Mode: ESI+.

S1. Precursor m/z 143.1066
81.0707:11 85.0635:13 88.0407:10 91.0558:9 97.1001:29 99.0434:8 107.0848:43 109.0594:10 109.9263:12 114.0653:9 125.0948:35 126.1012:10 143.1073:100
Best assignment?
Ion formula C8H15O2+; adduct and structure open. It comes off at 1.3 min.
Annotated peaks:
- m/z 143.1073 C8H15O2+ precursor
- m/z 125.0948 C8H13O+ (loss of H2O)
- m/z 107.0848 C8H11+ (loss of 2 H2O)
- m/z 99.0434 C5H7O2+ (loss of C3H8)
- m/z 97.1001 C7H13+ (loss of CH2O2)
- m/z 91.0558 C7H7+ (loss of CH8O2)
- m/z 85.0635 C5H9O+ (loss of C3H6O)
- m/z 81.0707 C6H9+ (loss of C2H6O2)

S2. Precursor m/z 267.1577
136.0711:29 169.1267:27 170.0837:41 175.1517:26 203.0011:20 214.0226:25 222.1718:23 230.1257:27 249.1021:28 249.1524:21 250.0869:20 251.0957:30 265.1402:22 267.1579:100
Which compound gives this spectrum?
No annotation. It comes off at 1.2 min.

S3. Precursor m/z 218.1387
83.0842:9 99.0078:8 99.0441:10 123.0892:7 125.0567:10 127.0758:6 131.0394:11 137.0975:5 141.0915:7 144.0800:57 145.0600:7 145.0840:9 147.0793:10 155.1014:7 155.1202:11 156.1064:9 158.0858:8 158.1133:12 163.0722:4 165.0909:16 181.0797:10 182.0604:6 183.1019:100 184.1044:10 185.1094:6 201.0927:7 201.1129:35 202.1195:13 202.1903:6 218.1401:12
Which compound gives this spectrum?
Likely formula C10H16O4 ([M+NH4]+, ion C10H20NO4+). It comes off at 2.0 min.
Chance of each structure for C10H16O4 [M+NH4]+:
- 6,9-dioxo-decanoic acid, CC(=O)CCC(=O)CCCCC(=O)O (22%)
- not listed (78%)
Annotated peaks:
- m/z 218.1401 C10H20NO4+ precursor
- m/z 201.1129 C10H17O4+ (loss of NH3)
- m/z 183.1019 C10H15O3+ (loss of H2O + NH3)
- m/z 165.0909 C10H13O2+ (loss of 2 H2O + NH3)
- m/z 147.0793 C10H11O+ (loss of H9NO3)
- m/z 141.0915 C8H13O2+ (loss of C2H7NO2)
- m/z 137.0975 C9H13O+ (loss of CH7NO3)
- m/z 127.0758 C7H11O2+ (loss of C3H9NO2)
- m/z 99.0441 C5H7O2+ (loss of C5H13NO2)
- m/z 99.0078 C4H3O3+ (loss of C6H17NO)
- m/z 83.0842 C6H11+ (loss of C4H9NO4)

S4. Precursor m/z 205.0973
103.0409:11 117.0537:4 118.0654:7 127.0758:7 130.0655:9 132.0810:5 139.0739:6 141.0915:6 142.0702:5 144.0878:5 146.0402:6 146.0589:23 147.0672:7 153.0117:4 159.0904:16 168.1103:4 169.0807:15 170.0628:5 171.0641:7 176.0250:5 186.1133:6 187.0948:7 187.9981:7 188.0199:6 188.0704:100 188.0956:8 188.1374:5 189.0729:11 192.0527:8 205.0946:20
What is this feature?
Likely formula C11H12N2O2 ([M+H]+, ion C11H13N2O2+). Class: Carboxylic acids and derivatives. It comes off at 1.1 min.
Chance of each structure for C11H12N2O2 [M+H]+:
- Tryptophan, NC(Cc1c[nH]c2ccccc12)C(=O)O (24%)
- 2-(1H-indol-3-ylmethylamino)acetic acid, O=C(O)CNCc1c[nH]c2ccccc12 (12%)
- not listed (64%)
Annotated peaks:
- m/z 188.0704 C11H10NO2+ (loss of NH3)
- m/z 159.0904 C10H11N2+ (loss of CH2O2)
- m/z 146.0589 C9H8NO+ (loss of C2H5NO)
- m/z 139.0739 C8H11O2+ (loss of C3H2N2)
- m/z 132.0810 C9H10N+ (loss of C2H3NO2)
- m/z 130.0655 C9H8N+ (loss of C2H5NO2)
- m/z 127.0758 C7H11O2+ (loss of C4H2N2)
- m/z 118.0654 C8H8N+ (loss of C3H5NO2)

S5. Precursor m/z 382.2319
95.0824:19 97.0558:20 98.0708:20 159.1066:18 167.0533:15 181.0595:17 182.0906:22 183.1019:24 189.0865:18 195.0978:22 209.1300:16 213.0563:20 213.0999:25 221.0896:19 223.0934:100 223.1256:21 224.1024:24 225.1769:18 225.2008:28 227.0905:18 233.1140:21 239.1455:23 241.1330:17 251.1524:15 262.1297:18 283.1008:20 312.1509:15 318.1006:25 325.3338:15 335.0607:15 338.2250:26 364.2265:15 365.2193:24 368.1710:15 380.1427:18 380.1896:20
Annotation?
No annotation. It comes off at 2.0 min.

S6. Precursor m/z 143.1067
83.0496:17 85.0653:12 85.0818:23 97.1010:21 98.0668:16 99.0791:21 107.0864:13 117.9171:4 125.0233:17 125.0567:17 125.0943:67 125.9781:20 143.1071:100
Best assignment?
Likely formula C8H14O2 ([M+H]+, ion C8H15O2+). It comes off at 1.6 min.
Chance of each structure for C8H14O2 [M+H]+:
- CCCC1CCCC(=O)O1 (39%)
- 4-butyloxolan-2-one, CCCCC1COC(=O)C1 (6%)
- gamma-Octanolactone, CCCCC1CCC(=O)O1 (5%)
- not listed (50%)
Annotated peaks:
- m/z 143.1071 C8H15O2+ precursor
- m/z 125.0943 C8H13O+ (loss of H2O)
- m/z 107.0864 C8H11+ (loss of 2 H2O)
- m/z 99.0791 C6H11O+ (loss of C2H4O)
- m/z 97.1010 C7H13+ (loss of CH2O2)
- m/z 85.0653 C5H9O+ (loss of C3H6O)
- m/z 83.0496 C5H7O+ (loss of C3H8O)

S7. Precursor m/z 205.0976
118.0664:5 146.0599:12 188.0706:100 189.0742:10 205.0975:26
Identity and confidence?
Neutral formula C11H12N2O2 ([M+H]+); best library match Tryptophan, SMILES NC(Cc1c[nH]c2ccccc12)C(=O)O. Could also be O=C(O)CNCc1c[nH]c2ccccc12. It comes off at 1.1 min.
Annotated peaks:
- m/z 205.0975 C11H13N2O2+ precursor
- m/z 188.0706 C11H10NO2+ (loss of NH3)
- m/z 146.0599 C9H8NO+ (loss of C2H5NO)
- m/z 118.0664 C8H8N+ (loss of C3H5NO2)

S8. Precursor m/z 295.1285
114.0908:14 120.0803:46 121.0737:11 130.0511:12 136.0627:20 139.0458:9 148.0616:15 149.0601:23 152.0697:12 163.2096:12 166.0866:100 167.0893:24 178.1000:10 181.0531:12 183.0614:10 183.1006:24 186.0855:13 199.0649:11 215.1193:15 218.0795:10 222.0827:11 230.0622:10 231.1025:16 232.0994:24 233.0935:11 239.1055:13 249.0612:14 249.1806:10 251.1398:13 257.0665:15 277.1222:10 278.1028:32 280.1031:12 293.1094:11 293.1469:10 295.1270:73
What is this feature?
Best structure, with high confidence: Glutamylphenylalanine, NC(CCC(=O)NC(Cc1ccccc1)C(=O)O)C(=O)O (C14H18N2O5, [M+H]+). Class: Carboxylic acids and derivatives. It comes off at 1.9 min.
Chance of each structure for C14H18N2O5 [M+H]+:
- Glutamylphenylalanine, NC(CCC(=O)NC(Cc1ccccc1)C(=O)O)C(=O)O (94%)
- not listed (6%)
Annotated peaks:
- m/z 295.1270 C14H19N2O5+ precursor
- m/z 278.1028 C14H16NO5+ (loss of NH3)
- m/z 251.1398 C13H19N2O3+ (loss of CO2)
- m/z 239.1055 C11H15N2O4+ (loss of C3H4O)
- m/z 233.0935 C12H13N2O3+ (loss of C2H6O2)
- m/z 232.0994 C13H14NO3+ (loss of CH5NO2)
- m/z 218.0795 C12H12NO3+ (loss of C2H7NO2)
- m/z 215.1193 C13H15N2O+ (loss of CH4O4)
- m/z 183.1006 C10H15O3+ (loss of C4H4N2O2)
- m/z 166.0866 C9H12NO2+ (*NC(Cc1ccccc1)C(=O)O)
- m/z 152.0697 C8H10NO2+ (loss of C6H9NO3)
- m/z 149.0601 C9H9O2+ (*C(Cc1ccccc1)C(=O)O)
- m/z 148.0616 C5H10NO4+ (loss of C9H9NO)
- m/z 130.0511 C5H8NO3+ (*C(=O)CCC(N)C(=O)O)
- m/z 120.0803 C8H10N+ phenylalanine immonium
- m/z 114.0908 C6H12NO+ (loss of C8H7NO4)

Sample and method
Sample origin: Homo sapiens
MS platform: maXis
Clinical group: healthy
Time: Week 8
Material: skin swab, upper back
Method: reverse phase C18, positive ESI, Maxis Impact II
Dataset: Lululemon clothes study
